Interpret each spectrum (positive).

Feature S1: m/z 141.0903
53.038 ... 11 <C4H5+ (loss of C4H8O2)>
55.017 ... 9 <C3H3O+ (loss of C5H10O)>
55.054 ... 38 <C4H7+ (loss of C4H6O2)>
56.964 ... 29
57.069 ... 8 <C4H9+ (loss of C4H4O2)>
67.054 ... 69 <C5H7+ (loss of C3H6O2)>
71.049 ... 7 <C4H7O+ (loss of C4H6O)>
81.033 ... 12 <C5H5O+ (loss of C3H8O)>
81.069 ... 10 <C6H9+ (loss of C2H4O2)>
83.048 ... 27 <C5H7O+ (loss of C3H6O)>
84.959 ... 8
93.069 ... 10 <C7H9+ (loss of CH4O2)>
95.048 ... 14 <C6H7O+ (loss of C2H6O)>
95.085 ... 100 <C7H11+ (loss of CH2O2)>
99.080 ... 11 <C6H11O+ (loss of C2H2O)>
113.018 ... 12
115.053 ... 30
123.080 ... 28 <C8H11O+ (loss of H2O)>
Interpretation: Ion C8H13O2+, likely [M+H]+ of C8H12O2; structure open. It comes off at 7.4 min.

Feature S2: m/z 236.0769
56.965 ... 6
57.070 ... 12
58.073 ... 5
84.096 ... 3
84.959 ... 8
123.043 ... 4
131.016 ... 4
135.066 ... 8 <C6H7N4+>
148.075 ... 4
151.061 ... 100 <C6H7N4O+ (loss of C3H3NO2)>
179.055 ... 79 <C7H7N4O2+ (loss of C2H3NO)>
180.110 ... 4
185.870 ... 4
190.071 ... 40 <C8H8N5O+ (loss of CH2O2)>
236.077 ... 10 <C9H10N5O3+ precursor>
Interpretation: Ion C9H10N5O3+, likely [M+H]+ of C9H9N5O3; structure open. Likely class: Carboxylic acids and derivatives. It comes off at 7.0 min.
Ranked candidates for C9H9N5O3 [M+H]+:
- Cn1cnc2c(C(=O)NCC(=O)O)ncnc21 (in silico) (13%)
- something else (87%)

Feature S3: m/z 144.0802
55.054 ... 2 <C4H7+ (loss of C6H3N)>
56.049 ... 5 <C3H6N+ (loss of C7H4)>
69.069 ... 6
70.065 ... 9
84.044 ... 3
88.039 ... 7
91.054 ... 6 <C7H7+ (loss of C3H3N)>
98.059 ... 17
98.096 ... 9
103.053 ... 2 <C8H7+ (loss of C2H3N)>
115.053 ... 14 <C9H7+ (loss of CH3N)>
116.049 ... 3 <C8H6N+ (loss of C2H4)>
117.057 ... 5 <C8H7N+•>
117.069 ... 23 <C9H9+ (loss of HCN)>
127.053 ... 2 <C10H7+ (loss of NH3)>
128.049 ... 2 <C9H6N+ (loss of CH4)>
129.995 ... 2
144.080 ... 100 <C10H10N+ precursor>
Interpretation: Ion formula C10H10N+; adduct and structure open. It comes off at 6.8 min.

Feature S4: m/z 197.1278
56.964 ... 6
57.070 ... 2
70.065 ... 100 <C4H8N+>
81.070 ... 2
82.064 ... 27 <C5H8N+>
84.959 ... 2
116.070 ... 16 <C5H10NO2+ (loss of C5H7N)>
132.902 ... 5
134.096 ... 10 <C9H12N+ (loss of CH5NO2)>
197.129 ... 4 <C10H17N2O2+ precursor>
Interpretation: Ion C10H17N2O2+, likely [M+H]+ of C10H16N2O2; structure open. Likely class: Carboxylic acids and derivatives. It comes off at 6.7 min.

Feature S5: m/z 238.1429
56.964 ... 5
73.046 ... 4
84.959 ... 4
91.057 ... 4
117.069 ... 4
135.043 ... 22 <C8H7O2+>
145.064 ... 11 <C10H9O+ (loss of C3H11NO2)>
191.093 ... 100 <C11H13NO2+•>
192.032 ... 4
210.043 ... 9
220.107 ... 2
220.133 ... 84 <C13H18NO2+ (loss of H2O)>
220.158 ... 2
224.063 ... 10
228.053 ... 2
Interpretation: Ion C13H20NO3+, likely [M+H]+ of C13H19NO3; structure open. Likely class: Benzodioxoles. It comes off at 7.7 min.
Ranked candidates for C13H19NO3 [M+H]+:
- 1-(1,3-benzodioxol-5-yl)-2-(ethylamino)butan-1-ol, CCNC(CC)C(O)c1ccc2c(c1)OCO2 (in silico) (17%)
- something else (83%)

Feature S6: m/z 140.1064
55.017 ... 7 <C3H3O+ (loss of C5H11N)>
55.054 ... 24 <C4H7+ (loss of C4H7NO)>
56.049 ... 11 <C3H6N+ (loss of C5H8O)>
67.054 ... 11 <C5H7+ (loss of C3H7NO)>
68.049 ... 7 <C4H6N+ (loss of C4H8O)>
70.064 ... 27 <C4H8N+ (loss of C4H6O)>
72.080 ... 18 <C4H10N+ (loss of C4H4O)>
80.049 ... 16 <C5H6N+ (loss of C3H8O)>
82.064 ... 13 <C5H8N+ (loss of C3H6O)>
84.080 ... 11 <C5H10N+ (loss of C3H4O)>
94.064 ... 71 <C6H8N+ (loss of C2H6O)>
96.080 ... 10 <C6H10N+ (loss of C2H4O)>
108.043 ... 17
112.075 ... 7 <C6H10NO+ (loss of C2H4)>
112.111 ... 58 <C7H14N+ (loss of CO)>
122.059 ... 17
138.054 ... 9
140.106 ... 100 <C8H14NO+ precursor>
Interpretation: Ion formula C8H14NO+; adduct and structure open. It comes off at 7.2 min.

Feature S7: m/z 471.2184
70.028 ... 35 <C3H4NO+>
84.044 ... 13 <C4H6NO+>
86.096 ... 60 <C5H12N+>
87.055 ... 75 <C3H7N2O+>
133.060 ... 46 <C4H9N2O3+>
141.065 ... 11 <C6H9N2O2+>
167.044 ... 9 <C7H7N2O3+>
185.055 ... 21
188.066 ... 11 <C6H10N3O4+>
195.039 ... 8
197.127 ... 100 <C10H17N2O2+>
212.066 ... 12 <C8H10N3O4+>
213.049 ... 30 <C8H9N2O5+>
225.122 ... 29 <C11H17N2O3+>
230.077 ... 45 <C8H12N3O5+>
247.104 ... 26
339.165 ... 29 <C15H23N4O5+>
409.168 ... 10 <C18H25N4O7+ (loss of CH6N2O)>
Interpretation: Ion C19H31N6O8+, likely [M+H]+ of C19H30N6O8; structure open. It comes off at 6.7 min.
Ranked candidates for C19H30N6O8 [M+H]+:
- CC(C)CC(NC(=O)C1CCC(=O)N1)C(=O)NC(CC(N)=O)C(=O)NC(CC(N)=O)C(=O)O (in silico) (7%)
- CCC(C)C(NC(=O)C1CCC(=O)N1)C(=O)NC(CC(N)=O)C(=O)NC(CC(N)=O)C(=O)O (in silico) (4%)
- something else (89%)

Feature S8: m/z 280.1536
60.080 ... 11 <C3H10N+ protonated trimethylamine>
84.959 ... 9
85.028 ... 100 <C4H5O2+ acylcarnitine marker>
91.054 ... 7 <C7H7+ benzyl/tropylium>
144.101 ... 3 <C7H14NO2+>
221.080 ... 4 <C12H13O4+ (piece *CC(CC(=O)O)OC(=O)Cc1ccccc1)>
280.153 ... 11 <C15H22NO4+ precursor>
Interpretation: C15H22NO4, seen as [M]+. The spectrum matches Phenylacetyl-carnitine, C[N+](C)(C)CC(CC(=O)O)OC(=O)Cc1ccccc1 (MSI level 2). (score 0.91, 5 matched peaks). It comes off at 7.6 min.

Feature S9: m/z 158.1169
55.054 ... 4 <C4H7+>
56.049 ... 21 <C3H6N+>
67.054 ... 8 <C5H7+ (loss of C3H9NO2)>
68.049 ... 3
69.069 ... 36 <C5H9+ (loss of C3H7NO2)>
70.065 ... 9 <C4H8N+ (loss of C4H8O2)>
74.023 ... 8 <C2H4NO2+ (loss of C6H12)>
81.033 ... 3
84.044 ... 4
84.080 ... 3 <C5H10N+ (loss of C3H6O2)>
95.085 ... 29 <C7H11+ (loss of CH5NO2)>
98.059 ... 8
102.054 ... 3
112.075 ... 7
112.111 ... 100 <C7H14N+ (loss of CH2O2)>
130.064 ... 3
143.072 ... 2
158.117 ... 10 <C8H16NO2+ precursor>
Interpretation: Level 3: related to the [M+H-H2O]+ ion of 2-amino-3-hydroxynonanoic acid, CCCCCCC(O)C(N)C(=O)O, with -CH2 (-14.0157 Da). Ion formula C8H16NO2+. The formula is firmer than the structure. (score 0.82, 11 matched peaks). It comes off at 7.5 min.

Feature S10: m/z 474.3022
60.044 ... 20 <C2H6NO+>
70.064 ... 10 <C4H8N+>
86.096 ... 39 <C5H12N+>
86.102 ... 6
105.065 ... 8 <C3H9N2O2+>
112.086 ... 6 <C5H10N3+>
113.070 ... 8 <C5H9N2O+>
115.086 ... 12 <C5H11N2O+>
185.091 ... 10 <C8H13N2O3+>
209.102 ... 11 <C9H13N4O2+>
227.113 ... 100 <C9H15N4O3+>
231.169 ... 13 <C11H23N2O3+>
244.139 ... 33 <C9H18N5O3+>
249.060 ... 38 <C10H9N4O4+>
262.149 ... 16 <C9H20N5O4+>
340.198 ... 9
375.234 ... 31
474.302 ... 100 <C20H40N7O6+ precursor>
Interpretation: Ion C20H40N7O6+, likely [M+H]+ of C20H39N7O6; structure open. It comes off at 6.7 min.

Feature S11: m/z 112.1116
55.017 ... 4
55.054 ... 20 <C4H7+ (loss of C3H7N)>
56.049 ... 100 <C3H6N+ (loss of C4H8)>
56.979 ... 4
67.054 ... 37 <C5H7+ (loss of C2H7N)>
68.049 ... 11 <C4H6N+ (loss of C3H8)>
69.069 ... 89 <C5H9+ (loss of C2H5N)>
70.065 ... 18 <C4H8N+ (loss of C3H6)>
82.065 ... 5 <C5H8N+ (loss of C2H6)>
83.072 ... 4
84.044 ... 4
84.080 ... 18 <C5H10N+ (loss of C2H4)>
93.069 ... 4
94.064 ... 8
95.023 ... 5
95.049 ... 4
95.085 ... 41 <C7H11+ (loss of NH3)>
112.111 ... 71 <C7H14N+ precursor>
Interpretation: Ion formula C7H14N+; adduct and structure open. Co-elutes with S9, which gives this ion as a fragment: possibly formed in the source. It comes off at 7.5 min.

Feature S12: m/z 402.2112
58.065 ... 2
72.080 ... 7 <C4H10N+>
81.069 ... 9 <C6H9+>
84.080 ... 8 <C5H10N+>
101.070 ... 2
102.091 ... 4 <C5H12NO+>
123.116 ... 32 <C9H15+>
145.049 ... 23 <C6H9O4+>
147.112 ... 2
159.112 ... 13
162.075 ... 6 <C6H12NO4+>
202.107 ... 100 <C9H16NO4+>
228.122 ... 5 <C11H18NO4+>
402.211 ... 22 <C19H32NO8+ precursor>
Interpretation: Ion C19H32NO8+, likely [M+H]+ of C19H31NO8; structure open. It comes off at 7.0 min.
Ranked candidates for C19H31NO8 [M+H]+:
- CC1(C)CC(OC(=O)CCC(=O)O)CC(C)(C)N1CCOC(=O)CCC(=O)O (in silico) (22%)
- something else (78%)

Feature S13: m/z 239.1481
55.054 ... 7 <C4H7+>
57.069 ... 27 <C4H9+>
67.054 ... 10 <C5H7+>
69.069 ... 6 <C5H9+>
71.085 ... 8 <C5H11+>
73.046 ... 4
81.069 ... 8 <C6H9+>
83.085 ... 4
84.959 ... 8
89.059 ... 100 <C4H9O2+>
91.057 ... 5
95.085 ... 11 <C7H11+>
109.100 ... 5 <C8H13+>
133.085 ... 13 <C6H13O3+>
211.025 ... 3
225.042 ... 18
225.062 ... 4
227.021 ... 8
Interpretation: Ion formula C10H23O6+; adduct and structure open. May be an in-source fragment. It comes off at 6.9 min.

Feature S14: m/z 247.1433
60.080 ... 60 <C3H10N+ protonated trimethylamine>
118.065 ... 24 <C8H8N+ (piece *c1c[nH]c2ccccc12)>
142.065 ... 3
143.072 ... 3
144.080 ... 22 <C10H10N+>
146.059 ... 100 <C9H8NO+>
170.060 ... 8 <C11H8NO+ (loss of C3H11NO)>
188.070 ... 87 <C11H10NO2+ (loss of C3H9N)>
Interpretation: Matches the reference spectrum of Hypaphorine. Formula C14H18N2O2, ion [M+H]+, structure C[N+](C)(C)C(Cc1c[nH]c2ccccc12)C(=O)[O-]. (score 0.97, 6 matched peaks). It comes off at 6.7 min.

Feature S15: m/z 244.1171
57.069 ... 8 <C4H9+>
62.060 ... 13 <C2H8NO+>
69.069 ... 40 <C5H9+>
73.028 ... 10 <C3H5O2+>
73.064 ... 16 <C4H9O+>
85.028 ... 21 <C4H5O2+>
85.064 ... 11 <C5H9O+>
86.096 ... 27 <C5H12N+>
97.064 ... 8 <C6H9O+>
102.091 ... 12 <C5H12NO+>
104.106 ... 40 <C5H14NO+>
130.049 ... 17 <C5H8NO3+>
142.049 ... 100 <C6H8NO3+>
144.137 ... 57 <C8H18NO+ (loss of C3O4)>
169.085 ... 70 <C9H13O3+ (loss of C2H5NO2)>
198.112 ... 89 <C10H16NO3+ (loss of CH2O2)>
230.001 ... 13
244.117 ... 35 <C11H18NO5+ precursor>
Interpretation: Ion C11H18NO5+, likely [M+H]+ of C11H17NO5; structure open. It comes off at 7.5 min.
Ranked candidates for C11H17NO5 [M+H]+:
- CC(C)CC(C(=O)O)N1CC(C(=O)O)CC1=O (11%)
- CC(C)CC(C(=O)O)N1C(=O)CCC1C(=O)O (in silico) (3%)
- something else (86%)

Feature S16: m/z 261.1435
56.049 ... 2 <C3H6N+>
84.044 ... 61 <C4H6NO+>
86.059 ... 3 <C4H8NO+>
86.096 ... 100 <C5H12N+>
130.049 ... 12 <C5H8NO3+>
132.101 ... 29 <C6H14NO2+>
142.049 ... 6 <C6H8NO3+>
152.106 ... 2 <C9H14NO+>
169.085 ... 3 <C9H13O3+ (loss of C2H8N2O2)>
198.112 ... 11 <C10H16NO3+ (loss of CH5NO2)>
244.117 ... 7 <C11H18NO5+ (loss of NH3)>
Interpretation: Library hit: gamma-Glutamylleucine; C11H20N2O5; [M+H]+; CC(C)CC(N=C(O)CCC(N)C(=O)O)C(=O)O. Regioisomers cannot be ruled out by MS2. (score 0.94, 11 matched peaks). It comes off at 7.4 min.

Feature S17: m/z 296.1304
56.964 ... 6
70.065 ... 10 <C4H8N+>
84.959 ... 27
88.075 ... 72 <C4H10NO+>
128.106 ... 10 <C7H14NO+>
134.072 ... 5
135.080 ... 7 <C9H11O+>
146.072 ... 8
151.020 ... 5 <C8H7OS+>
166.044 ... 18 <C9H10OS+•>
181.067 ... 32 <C10H13OS+>
194.038 ... 4
232.118 ... 4
249.916 ... 4
267.928 ... 11
281.072 ... 5
281.107 ... 100 <C14H19NO3S+•>
296.130 ... 59 <C15H22NO3S+ precursor>
Interpretation: Ion C15H22NO3S+, likely [M+H]+ of C15H21NO3S; structure open. It comes off at 7.3 min.
Ranked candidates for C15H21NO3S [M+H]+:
- CS(=O)c1ccc(C(=O)C(C)(C)N2CCOCC2)cc1 (in silico) (17%)
- something else (83%)

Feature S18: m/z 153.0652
56.964 ... 5
59.940 ... 4
68.049 ... 5 <C4H6N+ (loss of C3H3NO2)>
80.049 ... 11 <C5H6N+ (loss of C2H3NO2)>
82.052 ... 10
82.064 ... 6 <C5H8N+ (loss of C2HNO2)>
83.072 ... 8
84.080 ... 4
94.064 ... 6 <C6H8N+ (loss of CHNO2)>
107.060 ... 100 <C6H7N2+ (loss of CH2O2)>
108.043 ... 5 <C6H6NO+ (loss of CH3NO)>
108.080 ... 11
112.038 ... 4 <C5H6NO2+ (loss of C2H3N)>
122.059 ... 7
126.054 ... 6 <C6H8NO2+ (loss of HCN)>
126.090 ... 10
136.075 ... 6
153.068 ... 5
Interpretation: Ion C7H9N2O2+, likely [M+H]+ of C7H8N2O2; structure open. It comes off at 7.2 min.

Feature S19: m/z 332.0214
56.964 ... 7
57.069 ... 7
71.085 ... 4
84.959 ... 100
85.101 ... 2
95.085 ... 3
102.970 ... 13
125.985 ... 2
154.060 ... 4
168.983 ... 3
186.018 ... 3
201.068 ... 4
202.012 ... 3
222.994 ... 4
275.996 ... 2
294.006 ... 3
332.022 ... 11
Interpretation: Unknown. It comes off at 7.2 min.

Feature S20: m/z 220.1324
84.959 ... 2
117.069 ... 4 <C9H9+>
135.044 ... 30 <C8H7O2+ (loss of C5H11N)>
145.064 ... 10 <C10H9O+ (loss of C3H9NO)>
190.085 ... 3
191.094 ... 100 <C11H13NO2+•>
220.133 ... 52 <C13H18NO2+ precursor>
Interpretation: Ion formula C13H18NO2+; adduct and structure open. It comes off at 7.7 min.

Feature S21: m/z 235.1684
55.054 ... 6 <C4H7+>
56.964 ... 7
57.069 ... 100 <C4H9+>
67.054 ... 9 <C5H7+>
79.054 ... 6 <C6H7+>
81.069 ... 13 <C6H9+>
84.959 ... 13
91.053 ... 5 <C7H7+>
93.069 ... 6 <C7H9+>
95.085 ... 13 <C7H11+>
102.054 ... 5
109.101 ... 8 <C8H13+>
119.084 ... 6 <C9H11+>
121.100 ... 6 <C9H13+>
123.043 ... 5 <C7H7O2+>
179.106 ... 49 <C11H15O2+ (loss of C4H8)>
221.032 ... 4
235.168 ... 90 <C15H23O2+ precursor>
Interpretation: Ion formula C15H23O2+; adduct and structure open. It comes off at 7.3 min.

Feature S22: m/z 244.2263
56.965 ... 6
57.069 ... 14 <C4H9+>
62.060 ... 18 <C2H8NO+>
69.069 ... 7 <C5H9+>
81.069 ... 5 <C6H9+>
84.080 ... 11 <C5H10N+>
84.959 ... 11
85.028 ... 6 <C4H5O2+>
85.064 ... 16 <C5H9O+>
102.091 ... 25 <C5H12NO+>
104.106 ... 62 <C5H14NO+>
123.116 ... 7 <C9H15+>
142.049 ... 19
144.137 ... 88 <C8H18NO+>
169.085 ... 12
198.111 ... 17
230.000 ... 8
244.226 ... 100 <C14H30NO2+ precursor>
Interpretation: Ion C14H30NO2+, likely [M+H]+ of C14H29NO2; structure open. It comes off at 7.5 min.

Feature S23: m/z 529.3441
60.055 ... 5
70.065 ... 7 <C4H8N+>
86.096 ... 66 <C5H12N+>
107.966 ... 6
112.086 ... 7 <C5H10N3+>
114.065 ... 10 <C4H8N3O+>
116.070 ... 5 <C5H10NO2+>
143.117 ... 5 <C7H15N2O+>
158.091 ... 13 <C6H12N3O2+>
171.111 ... 16 <C8H15N2O2+>
175.118 ... 34 <C6H15N4O2+>
186.123 ... 4
229.128 ... 20 <C9H17N4O3+>
242.148 ... 5 <C11H20N3O3+>
284.195 ... 14 <C14H26N3O3+>
399.232 ... 4 <C17H31N6O5+>
512.316 ... 5 <C23H42N7O6+ (loss of NH3)>
529.343 ... 100 <C23H45N8O6+ precursor>
Interpretation: Ion C23H45N8O6+, likely [M+H]+ of C23H44N8O6; structure open. Likely class: Polypeptides. It comes off at 7.1 min.

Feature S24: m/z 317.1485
56.964 ... 4
69.069 ... 3 <C5H9+>
70.064 ... 5 <C4H8N+>
146.095 ... 12 <C10H12N+>
164.919 ... 4
174.090 ... 19 <C11H12NO+>
201.102 ... 3 <C12H13N2O+>
211.085 ... 19 <C13H11N2O+>
215.116 ... 4 <C13H15N2O+>
226.109 ... 54 <C14H14N2O+•>
227.117 ... 9 <C14H15N2O+ (loss of C3H6O3)>
239.116 ... 3 <C15H15N2O+ (loss of C2H6O3)>
253.132 ... 4 <C16H17N2O+ (loss of CH2O2 + H2O)>
271.141 ... 3 <C16H19N2O2+ (loss of CH2O2)>
272.994 ... 3
281.127 ... 5 <C17H17N2O2+ (loss of 2 H2O)>
299.137 ... 16 <C17H19N2O3+ (loss of H2O)>
317.148 ... 100 <C17H21N2O4+ precursor>
Interpretation: Ion formula C17H21N2O4+; adduct and structure open. It comes off at 7.5 min.
Ranked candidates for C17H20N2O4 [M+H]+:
- COc1ccc2[nH]c3c(c2c1)CCN1OCCCC(C(=O)O)C31 (27%)
- CCOC(=O)c1c(C)[nH]c2c(=O)n(C)cc(C#CC(C)(C)O)c12 (7%)
- COc1ccc(-c2c(C)n([O-])c3c([n+]2=O)CCCC3)cc1OC (6%)
- CCc1cccc2c3c([nH]c12)C(CC)(CC(=O)O)OCC3=NO (5%)
- something else (55%)

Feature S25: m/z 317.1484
60.055 ... 8
70.064 ... 26 <C4H8N+>
72.080 ... 4 <C4H10N+>
112.086 ... 4
120.080 ... 18 <C8H10N+>
146.095 ... 12 <C10H12N+>
174.090 ... 18 <C11H12NO+>
175.118 ... 4
201.101 ... 4 <C12H13N2O+>
215.116 ... 6 <C13H15N2O+>
216.125 ... 3 <C13H16N2O+•>
226.109 ... 5 <C14H14N2O+•>
253.132 ... 3 <C16H17N2O+ (loss of CH2O2 + H2O)>
271.143 ... 5 <C16H19N2O2+ (loss of CH2O2)>
281.128 ... 5 <C17H17N2O2+ (loss of 2 H2O)>
299.138 ... 19 <C17H19N2O3+ (loss of H2O)>
309.179 ... 4
317.148 ... 100 <C17H21N2O4+ precursor>
Interpretation: Ion formula C17H21N2O4+; adduct and structure open. It comes off at 6.8 min.

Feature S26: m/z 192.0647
51.046 ... 2
51.940 ... 7
55.934 ... 4
56.965 ... 6
91.054 ... 6 <C7H7+>
96.937 ... 3
105.069 ... 3
118.064 ... 6 <C8H8N+ (loss of C2H2O3)>
119.048 ... 3
132.959 ... 4
133.977 ... 4
144.079 ... 3
145.965 ... 4
146.059 ... 100 <C9H8NO+ (loss of CH2O2)>
146.096 ... 8
164.022 ... 3
164.069 ... 3
192.065 ... 14 <C10H10NO3+ precursor>
Interpretation: Ion C10H10NO3+, likely [M+H]+ of C10H9NO3; structure open. It comes off at 7.3 min.
Ranked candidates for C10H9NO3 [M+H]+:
- 5-hydroxyindole-3-acetic acid, O=C(O)Cc1c[nH]c2ccc(O)cc12 (24%)
- something else (76%)

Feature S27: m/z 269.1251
55.054 ... 10 <C4H7+>
57.069 ... 10 <C4H9+>
67.054 ... 10 <C5H7+>
69.069 ... 15 <C5H9+>
71.085 ... 7 <C5H11+>
81.069 ... 15 <C6H9+>
84.959 ... 16
93.069 ... 13 <C7H9+>
95.085 ... 17 <C7H11+>
109.100 ... 8 <C8H13+>
119.085 ... 8 <C9H11+>
121.101 ... 9 <C9H13+>
133.100 ... 7 <C10H13+>
157.100 ... 13 <C12H13+>
182.056 ... 100 <C10H9NNaO+ (loss of C4H9NO)>
210.030 ... 8
210.051 ... 84 <C11H9NNaO2+ (loss of C3H9N)>
242.927 ... 7
Interpretation: Ion formula C14H18N2NaO2+; adduct and structure open. Another ion of the same compound would help confirm this. It comes off at 6.7 min.

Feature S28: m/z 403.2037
60.055 ... 13
70.065 ... 35 <C4H8N+>
87.055 ... 28 <C3H7N2O+>
88.039 ... 12 <C3H6NO2+>
112.086 ... 14 <C5H10N3+>
116.070 ... 13 <C5H10NO2+>
158.092 ... 23 <C6H12N3O2+>
175.118 ... 61 <C6H15N4O2+>
184.071 ... 14 <C7H10N3O3+>
212.066 ... 10
229.092 ... 8 <C8H13N4O4+>
238.081 ... 9 <C10H12N3O4+>
255.108 ... 8
272.134 ... 12 <C10H18N5O4+>
352.124 ... 8
369.150 ... 8
386.177 ... 23 <C14H24N7O6+ (loss of NH3)>
403.203 ... 100 <C14H27N8O6+ precursor>
Interpretation: Ion C14H27N8O6+, likely [M+H]+ of C14H26N8O6; structure open. It comes off at 6.9 min.
Ranked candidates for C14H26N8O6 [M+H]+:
- Asn-Asn-Arg, NC(=O)CC(N)C(=O)NC(CC(N)=O)C(=O)NC(CCCN=C(N)N)C(=O)O (46%)
- something else (54%)

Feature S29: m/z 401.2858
60.055 ... 15
70.065 ... 18 <C4H8N+>
86.096 ... 98 <C5H12N+>
112.086 ... 6 <C5H10N3+>
115.086 ... 8 <C5H11N2O+>
116.070 ... 18 <C5H10NO2+>
130.097 ... 7 <C5H12N3O+>
133.097 ... 3
156.113 ... 15 <C7H14N3O+>
158.092 ... 21 <C6H12N3O2+>
175.118 ... 94 <C6H15N4O2+>
199.180 ... 31 <C11H23N2O+>
227.175 ... 10 <C12H23N2O2+>
271.176 ... 19 <C12H23N4O3+>
288.202 ... 5
366.249 ... 7
384.259 ... 5 <C18H34N5O4+ (loss of NH3)>
401.286 ... 100 <C18H37N6O4+ precursor>
Interpretation: [M+H]+ of C18H36N6O4: isoleucylleucylarginine, CCC(C)C(N)C(=O)NC(CC(C)C)C(=O)NC(CCCN=C(N)N)C(=O)O, or an isomer much like it. Likely class: Polypeptides. It comes off at 7.8 min.
Ranked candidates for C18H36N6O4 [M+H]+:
- leucylleucylarginine, CC(C)CC(N)C(=O)NC(CC(C)C)C(=O)NC(CCCN=C(N)N)C(=O)O (30%)
- isoleucylleucylarginine, CCC(C)C(N)C(=O)NC(CC(C)C)C(=O)NC(CCCN=C(N)N)C(=O)O (4%)
- leucylisoleucylarginine, CCC(C)C(NC(=O)C(N)CC(C)C)C(=O)NC(CCCN=C(N)N)C(=O)O (3%)
- something else (63%)

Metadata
Source: Homo sapiens
Instrument: Orbitrap Fusion Lumos
Preparation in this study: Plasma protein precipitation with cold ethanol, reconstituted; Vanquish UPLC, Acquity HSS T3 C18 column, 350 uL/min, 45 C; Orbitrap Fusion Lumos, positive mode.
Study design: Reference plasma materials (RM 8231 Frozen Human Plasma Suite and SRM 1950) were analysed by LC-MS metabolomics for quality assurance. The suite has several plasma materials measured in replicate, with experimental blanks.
Sample metadata: material: plasma (NIST RM 8231 suite); method: C18 HSS T3, positive mode; extract: cold ethanol protein precipitation; group: suite 3 material C
Dataset: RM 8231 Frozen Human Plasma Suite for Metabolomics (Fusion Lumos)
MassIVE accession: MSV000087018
